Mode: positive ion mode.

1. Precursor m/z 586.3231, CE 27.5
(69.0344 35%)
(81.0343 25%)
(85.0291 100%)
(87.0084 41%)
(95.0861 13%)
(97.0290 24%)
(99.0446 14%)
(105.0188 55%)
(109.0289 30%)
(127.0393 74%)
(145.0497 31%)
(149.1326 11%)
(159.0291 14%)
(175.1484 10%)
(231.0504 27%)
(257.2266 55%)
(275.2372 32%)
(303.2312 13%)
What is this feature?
Likely formula C29H44O11 ([M+NH4]+, ion C29H48NO11+).
Annotated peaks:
  69.0344 = C4H5O+
  81.0343 = C5H5O+
  85.0291 = C4H5O2+
  87.0084 = C3H3O3+
  95.0861 = C7H11+
  97.0290 = C5H5O2+
  99.0446 = C5H7O2+
  105.0188 = C3H5O4+
  109.0289 = C6H5O2+
  127.0393 = C6H7O3+
  145.0497 = C6H9O4+
  149.1326 = C11H17+
  159.0291 = C6H7O5+
  175.1484 = C13H19+
  231.0504 = C9H11O7+
  257.2266 = C19H29+
  275.2372 = C19H31O+

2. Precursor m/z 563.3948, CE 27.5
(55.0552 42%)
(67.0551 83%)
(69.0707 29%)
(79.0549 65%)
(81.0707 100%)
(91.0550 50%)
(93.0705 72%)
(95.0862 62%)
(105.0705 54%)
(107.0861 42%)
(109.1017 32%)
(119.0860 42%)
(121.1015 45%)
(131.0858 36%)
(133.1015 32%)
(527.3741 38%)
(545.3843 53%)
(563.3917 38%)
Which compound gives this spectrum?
Ion formula C33H55O7+; adduct and structure open.
Annotated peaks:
  55.0552 = C4H7+
  67.0551 = C5H7+
  69.0707 = C5H9+
  79.0549 = C6H7+
  81.0707 = C6H9+
  91.0550 = C7H7+
  93.0705 = C7H9+
  95.0862 = C7H11+
  105.0705 = C8H9+
  107.0861 = C8H11+
  109.1017 = C8H13+
  119.0860 = C9H11+
  121.1015 = C9H13+
  131.0858 = C10H11+
  133.1015 = C10H13+
  527.3741 = C33H51O5+ (loss of 2 H2O)
  545.3843 = C33H53O6+ (loss of H2O)
  563.3917 = C33H55O7+ (precursor)

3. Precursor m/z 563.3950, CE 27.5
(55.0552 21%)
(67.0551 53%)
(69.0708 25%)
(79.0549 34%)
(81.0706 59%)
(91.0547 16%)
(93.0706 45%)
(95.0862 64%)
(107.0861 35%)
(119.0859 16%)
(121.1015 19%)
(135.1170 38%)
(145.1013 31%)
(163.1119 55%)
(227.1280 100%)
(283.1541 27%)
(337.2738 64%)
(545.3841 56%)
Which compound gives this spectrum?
Ion formula C33H55O7+; adduct and structure open.
Annotated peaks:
  55.0552 = C4H7+
  67.0551 = C5H7+
  69.0708 = C5H9+
  79.0549 = C6H7+
  81.0706 = C6H9+
  91.0547 = C7H7+
  93.0706 = C7H9+
  95.0862 = C7H11+
  107.0861 = C8H11+
  119.0859 = C9H11+
  121.1015 = C9H13+
  135.1170 = C10H15+
  145.1013 = C11H13+
  163.1119 = C11H15O+
  227.1280 = C12H19O4+
  283.1541 = C15H23O5+
  337.2738 = C21H37O3+
  545.3841 = C33H53O6+ (loss of H2O)

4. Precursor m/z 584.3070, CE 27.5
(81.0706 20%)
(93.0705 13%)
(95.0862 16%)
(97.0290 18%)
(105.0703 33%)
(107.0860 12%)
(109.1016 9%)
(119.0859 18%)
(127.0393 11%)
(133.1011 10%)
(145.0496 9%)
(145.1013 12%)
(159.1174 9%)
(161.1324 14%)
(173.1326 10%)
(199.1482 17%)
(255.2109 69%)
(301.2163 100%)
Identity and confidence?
Likely formula C29H42O11 ([M+NH4]+, ion C29H46NO11+). Class: Prenol lipids.
Annotated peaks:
  81.0706 = C6H9+
  93.0705 = C7H9+
  95.0862 = C7H11+
  97.0290 = C5H5O2+
  105.0703 = C8H9+
  107.0860 = C8H11+
  109.1016 = C8H13+
  119.0859 = C9H11+
  127.0393 = C6H7O3+
  133.1011 = C10H13+
  145.0496 = C6H9O4+
  145.1013 = C11H13+
  159.1174 = C12H15+
  161.1324 = C12H17+
  173.1326 = C13H17+
  199.1482 = C15H19+
  255.2109 = C19H27+
  301.2163 = C20H29O2+

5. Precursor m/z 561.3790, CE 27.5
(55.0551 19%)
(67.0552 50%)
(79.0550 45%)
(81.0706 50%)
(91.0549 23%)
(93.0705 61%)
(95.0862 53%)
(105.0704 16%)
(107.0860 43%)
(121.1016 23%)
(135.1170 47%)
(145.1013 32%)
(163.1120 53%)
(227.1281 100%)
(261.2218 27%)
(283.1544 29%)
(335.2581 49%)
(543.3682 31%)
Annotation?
Ion formula C33H53O7+; adduct and structure open.
Annotated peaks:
  55.0551 = C4H7+
  67.0552 = C5H7+
  79.0550 = C6H7+
  81.0706 = C6H9+
  91.0549 = C7H7+
  93.0705 = C7H9+
  95.0862 = C7H11+
  105.0704 = C8H9+
  107.0860 = C8H11+
  121.1016 = C9H13+
  135.1170 = C10H15+
  145.1013 = C11H13+
  163.1120 = C11H15O+
  227.1281 = C12H19O4+
  261.2218 = C18H29O+
  283.1544 = C15H23O5+
  335.2581 = C21H35O3+
  543.3682 = C33H51O6+ (loss of H2O)

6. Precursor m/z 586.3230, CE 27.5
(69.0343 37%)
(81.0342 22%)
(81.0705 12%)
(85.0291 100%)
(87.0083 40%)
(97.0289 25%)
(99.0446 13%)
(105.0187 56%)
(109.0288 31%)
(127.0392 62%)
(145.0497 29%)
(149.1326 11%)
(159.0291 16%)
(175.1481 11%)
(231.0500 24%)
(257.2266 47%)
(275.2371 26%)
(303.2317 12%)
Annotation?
Likely formula C29H44O11 ([M+NH4]+, ion C29H48NO11+).
Annotated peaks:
  69.0343 = C4H5O+
  81.0342 = C5H5O+
  81.0705 = C6H9+
  85.0291 = C4H5O2+
  87.0083 = C3H3O3+
  97.0289 = C5H5O2+
  99.0446 = C5H7O2+
  105.0187 = C3H5O4+
  109.0288 = C6H5O2+
  127.0392 = C6H7O3+
  145.0497 = C6H9O4+
  149.1326 = C11H17+
  159.0291 = C6H7O5+
  175.1481 = C13H19+
  231.0500 = C9H11O7+
  257.2266 = C19H29+
  275.2371 = C19H31O+

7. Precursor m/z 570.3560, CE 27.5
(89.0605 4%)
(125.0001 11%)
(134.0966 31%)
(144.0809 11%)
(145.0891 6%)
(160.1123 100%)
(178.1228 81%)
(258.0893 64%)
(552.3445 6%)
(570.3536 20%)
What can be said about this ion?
Ion formula probably C30H53NO7P+.
Annotated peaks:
  125.0001 = C2H6O4P+
  134.0966 = C9H12N+
  144.0809 = C10H10N+
  160.1123 = C11H14N+
  178.1228 = C11H16NO+
  258.0893 = C11H17NO4P+
  570.3536 = C30H53NO7P+ (precursor)

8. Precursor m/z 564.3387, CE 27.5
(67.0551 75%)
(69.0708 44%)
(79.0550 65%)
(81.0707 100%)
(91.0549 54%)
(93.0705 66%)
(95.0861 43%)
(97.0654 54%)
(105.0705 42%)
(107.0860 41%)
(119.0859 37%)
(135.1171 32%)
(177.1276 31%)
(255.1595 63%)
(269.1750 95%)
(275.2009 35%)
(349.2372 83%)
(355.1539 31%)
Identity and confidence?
Likely formula C27H46O11 ([M+NH4]+, ion C27H50NO11+).
Annotated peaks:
  67.0551 = C5H7+
  69.0708 = C5H9+
  79.0550 = C6H7+
  81.0707 = C6H9+
  91.0549 = C7H7+
  93.0705 = C7H9+
  95.0861 = C7H11+
  97.0654 = C6H9O+
  105.0705 = C8H9+
  107.0860 = C8H11+
  119.0859 = C9H11+
  135.1171 = C10H15+
  177.1276 = C12H17O+
  255.1595 = C14H23O4+
  269.1750 = C15H25O4+
  275.2009 = C18H27O2+

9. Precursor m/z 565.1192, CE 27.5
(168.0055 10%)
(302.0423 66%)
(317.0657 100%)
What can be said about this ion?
Likely formula C25H24O15 ([M+H]+, ion C25H25O15+). Class: Flavonoids.
Annotated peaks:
  168.0055 = C7H4O5+•
  302.0423 = C15H10O7+•
  317.0657 = C16H13O7+

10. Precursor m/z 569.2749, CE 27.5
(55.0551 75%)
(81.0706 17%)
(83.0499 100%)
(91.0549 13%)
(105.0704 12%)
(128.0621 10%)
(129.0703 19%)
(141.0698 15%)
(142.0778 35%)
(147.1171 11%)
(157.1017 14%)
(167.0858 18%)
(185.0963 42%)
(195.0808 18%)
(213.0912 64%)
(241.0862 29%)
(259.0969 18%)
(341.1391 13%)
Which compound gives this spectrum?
Ion formula C32H41O9+; adduct and structure open.
Annotated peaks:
  55.0551 = C4H7+
  81.0706 = C6H9+
  83.0499 = C5H7O+
  91.0549 = C7H7+
  105.0704 = C8H9+
  128.0621 = C10H8+•
  129.0703 = C10H9+
  141.0698 = C11H9+
  142.0778 = C11H10+•
  147.1171 = C11H15+
  157.1017 = C12H13+
  167.0858 = C13H11+
  185.0963 = C13H13O+
  195.0808 = C14H11O+
  213.0912 = C14H13O2+
  241.0862 = C15H13O3+
  259.0969 = C15H15O4+
  341.1391 = C20H21O5+

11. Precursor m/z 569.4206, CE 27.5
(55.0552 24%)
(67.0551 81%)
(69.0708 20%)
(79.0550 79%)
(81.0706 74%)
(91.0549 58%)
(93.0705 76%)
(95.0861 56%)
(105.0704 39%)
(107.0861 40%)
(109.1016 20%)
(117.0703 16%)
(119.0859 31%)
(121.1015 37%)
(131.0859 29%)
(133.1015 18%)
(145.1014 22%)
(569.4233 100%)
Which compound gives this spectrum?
Ion formula C36H57O5+; adduct and structure open.
Annotated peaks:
  55.0552 = C4H7+
  67.0551 = C5H7+
  69.0708 = C5H9+
  79.0550 = C6H7+
  81.0706 = C6H9+
  91.0549 = C7H7+
  93.0705 = C7H9+
  95.0861 = C7H11+
  105.0704 = C8H9+
  107.0861 = C8H11+
  109.1016 = C8H13+
  117.0703 = C9H9+
  119.0859 = C9H11+
  121.1015 = C9H13+
  131.0859 = C10H11+
  133.1015 = C10H13+
  145.1014 = C11H13+
  569.4233 = C36H57O5+ (precursor)

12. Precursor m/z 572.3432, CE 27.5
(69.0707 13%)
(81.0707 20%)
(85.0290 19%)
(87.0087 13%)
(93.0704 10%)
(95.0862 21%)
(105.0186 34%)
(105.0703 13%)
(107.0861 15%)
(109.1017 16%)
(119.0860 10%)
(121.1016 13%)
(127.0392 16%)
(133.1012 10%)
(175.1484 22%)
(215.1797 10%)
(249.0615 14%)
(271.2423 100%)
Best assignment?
Likely formula C29H46O10 ([M+NH4]+, ion C29H50NO10+).
Annotated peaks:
  69.0707 = C5H9+
  81.0707 = C6H9+
  85.0290 = C4H5O2+
  87.0087 = C3H3O3+
  93.0704 = C7H9+
  95.0862 = C7H11+
  105.0186 = C3H5O4+
  105.0703 = C8H9+
  107.0861 = C8H11+
  109.1017 = C8H13+
  119.0860 = C9H11+
  121.1016 = C9H13+
  127.0392 = C6H7O3+
  133.1012 = C10H13+
  175.1484 = C13H19+
  215.1797 = C16H23+
  249.0615 = C9H13O8+
  271.2423 = C20H31+

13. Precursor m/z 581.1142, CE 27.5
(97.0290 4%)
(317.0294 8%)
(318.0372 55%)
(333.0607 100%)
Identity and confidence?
Likely formula C25H24O16 ([M+H]+, ion C25H25O16+).
Annotated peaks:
  97.0290 = C5H5O2+
  317.0294 = C15H9O8+
  318.0372 = C15H10O8+•
  333.0607 = C16H13O8+

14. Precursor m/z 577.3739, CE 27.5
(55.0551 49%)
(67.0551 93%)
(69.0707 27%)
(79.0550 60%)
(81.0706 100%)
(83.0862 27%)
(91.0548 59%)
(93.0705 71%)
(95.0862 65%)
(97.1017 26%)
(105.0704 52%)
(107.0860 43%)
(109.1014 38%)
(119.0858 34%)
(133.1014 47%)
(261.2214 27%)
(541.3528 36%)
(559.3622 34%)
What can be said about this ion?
Ion formula C33H53O8+; adduct and structure open.
Annotated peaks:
  55.0551 = C4H7+
  67.0551 = C5H7+
  69.0707 = C5H9+
  79.0550 = C6H7+
  81.0706 = C6H9+
  83.0862 = C6H11+
  91.0548 = C7H7+
  93.0705 = C7H9+
  95.0862 = C7H11+
  97.1017 = C7H13+
  105.0704 = C8H9+
  107.0860 = C8H11+
  109.1014 = C8H13+
  119.0858 = C9H11+
  133.1014 = C10H13+
  261.2214 = C18H29O+
  541.3528 = C33H49O6+ (loss of 2 H2O)

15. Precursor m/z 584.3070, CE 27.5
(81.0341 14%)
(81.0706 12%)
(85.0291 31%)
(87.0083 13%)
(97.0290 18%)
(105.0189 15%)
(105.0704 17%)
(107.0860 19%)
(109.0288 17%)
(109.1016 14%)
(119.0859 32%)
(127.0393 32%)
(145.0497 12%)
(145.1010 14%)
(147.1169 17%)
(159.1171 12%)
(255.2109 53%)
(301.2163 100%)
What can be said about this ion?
Likely formula C29H42O11 ([M+NH4]+, ion C29H46NO11+). Class: Prenol lipids.
Annotated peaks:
  81.0341 = C5H5O+
  81.0706 = C6H9+
  85.0291 = C4H5O2+
  87.0083 = C3H3O3+
  97.0290 = C5H5O2+
  105.0189 = C3H5O4+
  105.0704 = C8H9+
  107.0860 = C8H11+
  109.0288 = C6H5O2+
  109.1016 = C8H13+
  119.0859 = C9H11+
  127.0393 = C6H7O3+
  145.0497 = C6H9O4+
  145.1010 = C11H13+
  147.1169 = C11H15+
  159.1171 = C12H15+
  255.2109 = C19H27+
  301.2163 = C20H29O2+

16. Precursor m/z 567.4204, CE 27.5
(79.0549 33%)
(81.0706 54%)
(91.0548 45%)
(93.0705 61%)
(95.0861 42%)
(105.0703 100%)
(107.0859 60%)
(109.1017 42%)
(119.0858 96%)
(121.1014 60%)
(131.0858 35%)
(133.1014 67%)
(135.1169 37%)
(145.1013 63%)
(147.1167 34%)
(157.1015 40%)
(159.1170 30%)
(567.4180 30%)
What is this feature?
Ion formula C40H55O2+; adduct and structure open.
Annotated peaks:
  79.0549 = C6H7+
  81.0706 = C6H9+
  91.0548 = C7H7+
  93.0705 = C7H9+
  95.0861 = C7H11+
  105.0703 = C8H9+
  107.0859 = C8H11+
  109.1017 = C8H13+
  119.0858 = C9H11+
  121.1014 = C9H13+
  131.0858 = C10H11+
  133.1014 = C10H13+
  135.1169 = C10H15+
  145.1013 = C11H13+
  147.1167 = C11H15+
  157.1015 = C12H13+
  159.1170 = C12H15+
  567.4180 = C40H55O2+ (precursor)

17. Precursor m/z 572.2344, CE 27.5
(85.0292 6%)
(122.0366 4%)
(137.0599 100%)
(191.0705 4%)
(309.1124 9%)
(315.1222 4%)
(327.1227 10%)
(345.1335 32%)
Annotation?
Likely formula C26H34O13 ([M+NH4]+, ion C26H38NO13+).
Annotated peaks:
  85.0292 = C4H5O2+
  137.0599 = C8H9O2+
  191.0705 = C11H11O3+
  309.1124 = C19H17O4+
  345.1335 = C19H21O6+
Ranked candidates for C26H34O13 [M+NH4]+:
  COc1cc(C2OCC(O)(Cc3ccc(OC4OC(CO)C(O)C(O)C4O)c(OC)c3)C2(O)CO)ccc1O (0.06)
  COc1cc(CC2(O)COC(c3ccc(OC4OC(CO)C(O)C(O)C4O)c(OC)c3)C2(O)CO)ccc1O (0.04)
  not listed (0.90)

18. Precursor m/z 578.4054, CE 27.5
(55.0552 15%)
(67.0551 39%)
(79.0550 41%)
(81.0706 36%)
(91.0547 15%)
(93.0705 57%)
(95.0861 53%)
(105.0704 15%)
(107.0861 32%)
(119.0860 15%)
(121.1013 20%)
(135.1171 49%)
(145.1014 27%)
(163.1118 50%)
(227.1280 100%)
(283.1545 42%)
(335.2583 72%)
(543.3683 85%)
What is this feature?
Likely formula C33H52O7 ([M+NH4]+, ion C33H56NO7+).
Annotated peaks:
  55.0552 = C4H7+
  67.0551 = C5H7+
  79.0550 = C6H7+
  81.0706 = C6H9+
  91.0547 = C7H7+
  93.0705 = C7H9+
  95.0861 = C7H11+
  105.0704 = C8H9+
  107.0861 = C8H11+
  119.0860 = C9H11+
  121.1013 = C9H13+
  135.1171 = C10H15+
  145.1014 = C11H13+
  163.1118 = C11H15O+
  227.1280 = C12H19O4+
  283.1545 = C15H23O5+
  335.2583 = C21H35O3+
  543.3683 = C33H51O6+ (loss of H2O + NH3)

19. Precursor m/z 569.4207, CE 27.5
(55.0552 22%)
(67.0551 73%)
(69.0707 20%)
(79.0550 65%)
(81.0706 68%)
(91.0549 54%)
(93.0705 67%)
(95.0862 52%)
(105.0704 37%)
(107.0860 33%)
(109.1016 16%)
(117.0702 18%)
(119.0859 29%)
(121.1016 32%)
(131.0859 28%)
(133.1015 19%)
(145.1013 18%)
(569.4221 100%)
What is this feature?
Ion formula C36H57O5+; adduct and structure open.
Annotated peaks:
  55.0552 = C4H7+
  67.0551 = C5H7+
  69.0707 = C5H9+
  79.0550 = C6H7+
  81.0706 = C6H9+
  91.0549 = C7H7+
  93.0705 = C7H9+
  95.0862 = C7H11+
  105.0704 = C8H9+
  107.0860 = C8H11+
  109.1016 = C8H13+
  117.0702 = C9H9+
  119.0859 = C9H11+
  121.1016 = C9H13+
  131.0859 = C10H11+
  133.1015 = C10H13+
  145.1013 = C11H13+
  569.4221 = C36H57O5+ (precursor)

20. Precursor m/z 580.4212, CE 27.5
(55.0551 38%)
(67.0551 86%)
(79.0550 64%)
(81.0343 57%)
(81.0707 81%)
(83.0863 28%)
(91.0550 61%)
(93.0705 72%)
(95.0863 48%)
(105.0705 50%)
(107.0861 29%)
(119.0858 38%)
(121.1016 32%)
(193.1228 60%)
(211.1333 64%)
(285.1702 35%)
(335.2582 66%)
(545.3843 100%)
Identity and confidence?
Likely formula C33H54O7 ([M+NH4]+, ion C33H58NO7+).
Annotated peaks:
  55.0551 = C4H7+
  67.0551 = C5H7+
  79.0550 = C6H7+
  81.0343 = C5H5O+
  81.0707 = C6H9+
  83.0863 = C6H11+
  91.0550 = C7H7+
  93.0705 = C7H9+
  95.0863 = C7H11+
  105.0705 = C8H9+
  107.0861 = C8H11+
  119.0858 = C9H11+
  121.1016 = C9H13+
  193.1228 = C12H17O2+
  211.1333 = C12H19O3+
  285.1702 = C15H25O5+
  335.2582 = C21H35O3+
  545.3843 = C33H53O6+ (loss of H2O + NH3)

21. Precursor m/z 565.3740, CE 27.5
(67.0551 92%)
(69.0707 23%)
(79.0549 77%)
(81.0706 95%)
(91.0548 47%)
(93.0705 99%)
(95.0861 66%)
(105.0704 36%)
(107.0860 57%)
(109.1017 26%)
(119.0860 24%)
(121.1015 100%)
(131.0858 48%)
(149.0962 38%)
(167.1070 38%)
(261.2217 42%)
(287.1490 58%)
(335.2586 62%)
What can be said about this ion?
Likely formula C32H52O8 ([M+H]+, ion C32H53O8+).
Annotated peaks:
  67.0551 = C5H7+
  69.0707 = C5H9+
  79.0549 = C6H7+
  81.0706 = C6H9+
  91.0548 = C7H7+
  93.0705 = C7H9+
  95.0861 = C7H11+
  105.0704 = C8H9+
  107.0860 = C8H11+
  109.1017 = C8H13+
  119.0860 = C9H11+
  121.1015 = C9H13+
  131.0858 = C10H11+
  149.0962 = C10H13O+
  167.1070 = C10H15O2+
  261.2217 = C18H29O+
  287.1490 = C14H23O6+
  335.2586 = C21H35O3+

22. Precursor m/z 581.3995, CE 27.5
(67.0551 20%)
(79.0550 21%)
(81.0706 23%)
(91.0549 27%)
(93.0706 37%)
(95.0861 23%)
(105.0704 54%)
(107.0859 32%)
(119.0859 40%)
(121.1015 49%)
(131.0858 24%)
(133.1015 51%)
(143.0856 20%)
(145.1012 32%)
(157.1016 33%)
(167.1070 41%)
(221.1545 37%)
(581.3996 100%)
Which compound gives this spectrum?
Likely formula C40H52O3 ([M+H]+, ion C40H53O3+).
Annotated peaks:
  67.0551 = C5H7+
  79.0550 = C6H7+
  81.0706 = C6H9+
  91.0549 = C7H7+
  93.0706 = C7H9+
  95.0861 = C7H11+
  105.0704 = C8H9+
  107.0859 = C8H11+
  119.0859 = C9H11+
  121.1015 = C9H13+
  131.0858 = C10H11+
  133.1015 = C10H13+
  143.0856 = C11H11+
  145.1012 = C11H13+
  157.1016 = C12H13+
  167.1070 = C10H15O2+
  221.1545 = C14H21O2+
  581.3996 = C40H53O3+ (precursor)

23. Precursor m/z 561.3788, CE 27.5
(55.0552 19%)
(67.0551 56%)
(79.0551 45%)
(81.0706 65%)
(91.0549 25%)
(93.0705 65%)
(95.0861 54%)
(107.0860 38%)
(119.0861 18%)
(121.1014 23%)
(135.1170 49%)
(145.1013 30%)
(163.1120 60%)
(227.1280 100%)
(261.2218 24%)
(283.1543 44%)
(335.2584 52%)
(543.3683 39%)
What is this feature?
Ion formula C33H53O7+; adduct and structure open.
Annotated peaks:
  55.0552 = C4H7+
  67.0551 = C5H7+
  79.0551 = C6H7+
  81.0706 = C6H9+
  91.0549 = C7H7+
  93.0705 = C7H9+
  95.0861 = C7H11+
  107.0860 = C8H11+
  119.0861 = C9H11+
  121.1014 = C9H13+
  135.1170 = C10H15+
  145.1013 = C11H13+
  163.1120 = C11H15O+
  227.1280 = C12H19O4+
  261.2218 = C18H29O+
  283.1543 = C15H23O5+
  335.2584 = C21H35O3+
  543.3683 = C33H51O6+ (loss of H2O)

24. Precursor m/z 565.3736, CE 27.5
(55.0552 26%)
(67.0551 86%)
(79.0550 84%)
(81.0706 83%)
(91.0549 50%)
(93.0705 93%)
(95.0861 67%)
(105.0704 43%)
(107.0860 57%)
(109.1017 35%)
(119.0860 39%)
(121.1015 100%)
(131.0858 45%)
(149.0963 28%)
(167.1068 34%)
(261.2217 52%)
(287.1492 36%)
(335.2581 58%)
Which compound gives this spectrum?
Likely formula C32H52O8 ([M+H]+, ion C32H53O8+).
Annotated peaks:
  55.0552 = C4H7+
  67.0551 = C5H7+
  79.0550 = C6H7+
  81.0706 = C6H9+
  91.0549 = C7H7+
  93.0705 = C7H9+
  95.0861 = C7H11+
  105.0704 = C8H9+
  107.0860 = C8H11+
  109.1017 = C8H13+
  119.0860 = C9H11+
  121.1015 = C9H13+
  131.0858 = C10H11+
  149.0963 = C10H13O+
  167.1068 = C10H15O2+
  261.2217 = C18H29O+
  287.1492 = C14H23O6+
  335.2581 = C21H35O3+

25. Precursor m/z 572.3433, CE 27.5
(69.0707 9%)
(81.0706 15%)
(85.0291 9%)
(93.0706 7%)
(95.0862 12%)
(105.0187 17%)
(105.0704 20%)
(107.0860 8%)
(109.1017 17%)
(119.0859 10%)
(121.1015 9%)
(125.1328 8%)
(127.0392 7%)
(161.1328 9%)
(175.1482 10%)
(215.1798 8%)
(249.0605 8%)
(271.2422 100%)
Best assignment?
Likely formula C29H46O10 ([M+NH4]+, ion C29H50NO10+). Class: Prenol lipids.
Annotated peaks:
  69.0707 = C5H9+
  81.0706 = C6H9+
  85.0291 = C4H5O2+
  93.0706 = C7H9+
  95.0862 = C7H11+
  105.0187 = C3H5O4+
  105.0704 = C8H9+
  107.0860 = C8H11+
  109.1017 = C8H13+
  119.0859 = C9H11+
  121.1015 = C9H13+
  125.1328 = C9H17+
  127.0392 = C6H7O3+
  161.1328 = C12H17+
  175.1482 = C13H19+
  215.1798 = C16H23+
  249.0605 = C9H13O8+
  271.2422 = C20H31+

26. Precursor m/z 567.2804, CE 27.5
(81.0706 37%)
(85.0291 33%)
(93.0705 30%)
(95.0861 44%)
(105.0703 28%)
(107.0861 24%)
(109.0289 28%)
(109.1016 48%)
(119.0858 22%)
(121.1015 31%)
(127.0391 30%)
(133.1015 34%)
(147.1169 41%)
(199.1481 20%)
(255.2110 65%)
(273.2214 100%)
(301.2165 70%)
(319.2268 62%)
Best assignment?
Likely formula C29H42O11 ([M+H]+, ion C29H43O11+).
Annotated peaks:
  81.0706 = C6H9+
  85.0291 = C4H5O2+
  93.0705 = C7H9+
  95.0861 = C7H11+
  105.0703 = C8H9+
  107.0861 = C8H11+
  109.0289 = C6H5O2+
  109.1016 = C8H13+
  119.0858 = C9H11+
  121.1015 = C9H13+
  127.0391 = C6H7O3+
  133.1015 = C10H13+
  147.1169 = C11H15+
  199.1481 = C15H19+
  255.2110 = C19H27+
  273.2214 = C19H29O+
  301.2165 = C20H29O2+
  319.2268 = C20H31O3+

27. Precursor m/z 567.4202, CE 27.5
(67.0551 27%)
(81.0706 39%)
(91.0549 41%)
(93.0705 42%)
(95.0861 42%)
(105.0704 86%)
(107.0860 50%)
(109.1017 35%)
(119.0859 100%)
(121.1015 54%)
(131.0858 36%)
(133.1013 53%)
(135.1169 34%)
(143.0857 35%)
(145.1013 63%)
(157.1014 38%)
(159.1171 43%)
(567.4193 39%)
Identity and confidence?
Likely formula C40H54O2 ([M+H]+, ion C40H55O2+).
Annotated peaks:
  67.0551 = C5H7+
  81.0706 = C6H9+
  91.0549 = C7H7+
  93.0705 = C7H9+
  95.0861 = C7H11+
  105.0704 = C8H9+
  107.0860 = C8H11+
  109.1017 = C8H13+
  119.0859 = C9H11+
  121.1015 = C9H13+
  131.0858 = C10H11+
  133.1013 = C10H13+
  135.1169 = C10H15+
  143.0857 = C11H11+
  145.1013 = C11H13+
  157.1014 = C12H13+
  159.1171 = C12H15+
  567.4193 = C40H55O2+ (precursor)
Ranked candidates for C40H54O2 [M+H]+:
  Diatoxanthin, CC(C#CC1=C(C)CC(O)CC1(C)C)=CC=CC(C)=CC=CC=C(C)C=CC=C(C)C=CC1=C(C)CC(O)CC1(C)C (0.11)
  not listed (0.89)

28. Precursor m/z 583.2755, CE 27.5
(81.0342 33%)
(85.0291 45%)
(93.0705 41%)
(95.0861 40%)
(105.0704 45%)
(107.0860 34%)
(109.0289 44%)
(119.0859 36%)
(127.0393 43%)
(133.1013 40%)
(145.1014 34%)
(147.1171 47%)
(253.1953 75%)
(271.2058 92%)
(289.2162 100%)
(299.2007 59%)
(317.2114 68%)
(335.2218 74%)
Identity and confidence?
Likely formula C29H42O12 ([M+H]+, ion C29H43O12+).
Annotated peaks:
  81.0342 = C5H5O+
  85.0291 = C4H5O2+
  93.0705 = C7H9+
  95.0861 = C7H11+
  105.0704 = C8H9+
  107.0860 = C8H11+
  109.0289 = C6H5O2+
  119.0859 = C9H11+
  127.0393 = C6H7O3+
  133.1013 = C10H13+
  145.1014 = C11H13+
  147.1171 = C11H15+
  253.1953 = C19H25+
  271.2058 = C19H27O+
  289.2162 = C19H29O2+
  299.2007 = C20H27O2+
  317.2114 = C20H29O3+
  335.2218 = C20H31O4+

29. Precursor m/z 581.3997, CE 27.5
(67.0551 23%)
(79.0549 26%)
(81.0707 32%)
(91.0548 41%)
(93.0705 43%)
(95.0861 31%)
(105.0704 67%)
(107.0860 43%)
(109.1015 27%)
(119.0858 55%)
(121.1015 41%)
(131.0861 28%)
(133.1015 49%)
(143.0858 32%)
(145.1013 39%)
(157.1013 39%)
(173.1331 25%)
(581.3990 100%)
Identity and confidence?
Likely formula C40H52O3 ([M+H]+, ion C40H53O3+).
Annotated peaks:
  67.0551 = C5H7+
  79.0549 = C6H7+
  81.0707 = C6H9+
  91.0548 = C7H7+
  93.0705 = C7H9+
  95.0861 = C7H11+
  105.0704 = C8H9+
  107.0860 = C8H11+
  109.1015 = C8H13+
  119.0858 = C9H11+
  121.1015 = C9H13+
  131.0861 = C10H11+
  133.1015 = C10H13+
  143.0858 = C11H11+
  145.1013 = C11H13+
  157.1013 = C12H13+
  173.1331 = C13H17+
  581.3990 = C40H53O3+ (precursor)

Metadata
Source given for the study: Helianthus annuus
Mass spectrometer: Q Exactive
Study: Reference metabolome of Helianthus annuus, several tissues, redundant spectra removed
